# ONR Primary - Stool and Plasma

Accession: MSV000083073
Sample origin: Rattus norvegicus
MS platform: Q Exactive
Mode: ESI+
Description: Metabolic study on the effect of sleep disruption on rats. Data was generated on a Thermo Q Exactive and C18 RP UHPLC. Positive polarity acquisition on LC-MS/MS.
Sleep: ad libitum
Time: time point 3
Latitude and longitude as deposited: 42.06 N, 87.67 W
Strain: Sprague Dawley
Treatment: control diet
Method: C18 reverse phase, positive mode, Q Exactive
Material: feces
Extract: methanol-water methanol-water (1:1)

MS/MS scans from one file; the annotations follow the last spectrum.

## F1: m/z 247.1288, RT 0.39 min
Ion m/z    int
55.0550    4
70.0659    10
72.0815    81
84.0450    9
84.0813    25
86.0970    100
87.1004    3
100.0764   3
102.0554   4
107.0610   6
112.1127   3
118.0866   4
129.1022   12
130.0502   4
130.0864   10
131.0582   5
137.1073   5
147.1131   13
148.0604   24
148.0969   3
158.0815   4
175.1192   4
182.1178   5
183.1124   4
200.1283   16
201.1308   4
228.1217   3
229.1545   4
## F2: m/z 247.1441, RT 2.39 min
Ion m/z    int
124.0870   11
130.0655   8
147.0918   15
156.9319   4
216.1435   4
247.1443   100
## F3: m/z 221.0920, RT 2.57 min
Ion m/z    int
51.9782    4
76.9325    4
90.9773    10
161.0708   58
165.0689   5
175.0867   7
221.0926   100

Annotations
F1 (247.1288): Ion C10H19N2O5+, likely [M+H]+ of C10H18N2O5; structure open. Class: Carboxylic acids and derivatives.
Chance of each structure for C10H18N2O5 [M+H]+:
  Val-Glu, CC(C)C(N)C(=O)NC(CCC(=O)O)C(=O)O: 30%
  gamma-glutamylvaline, CC(C)C(NC(=O)CCC(N)C(=O)O)C(=O)O: 4%
  other: 66%
Annotated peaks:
  70.0659 C4H8N+ (C6H11NO5 lost)
  72.0815 C4H10N+ (C6H9NO5 lost)
  84.0450 C4H6NO+ (C6H13NO4 lost)
  84.0813 C5H10N+ (C5H9NO5 lost)
  86.0970 C5H12N+ (C5H7NO5 lost)
  102.0554 C4H8NO2+ (C6H11NO3 lost)
  107.0610 C6H7N2+ (C4H12O5 lost)
  118.0866 C5H12NO2+ (C5H7NO3 lost)
  129.1022 C6H13N2O+ (C4H6O4 lost)
  130.0502 C5H8NO3+ (C5H11NO2 lost)
  130.0864 C6H12NO2+ (C4H7NO3 lost)
  137.1073 C8H13N2+ (C2H6O5 lost)
  147.1131 C6H15N2O2+ (C4H4O3 lost)
  148.0604 C5H10NO4+ (C5H9NO lost)
F2 (247.1441): Ion formula C14H19N2O2+; adduct and structure open.
Annotated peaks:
  130.0655 C9H8N+ (C5H11NO2 lost)
  147.0918 C9H11N2+ (C5H8O2 lost)
  247.1443 C14H19N2O2+ (precursor)
F3 (221.0920): Ion C11H13N2O3+, likely [M+H]+ of C11H12N2O3; structure open.
Annotated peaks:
  161.0708 C9H9N2O+ (C2H4O2 lost)
  175.0867 C10H11N2O+ (CH2O2 lost)
  221.0926 C11H13N2O3+ (precursor)
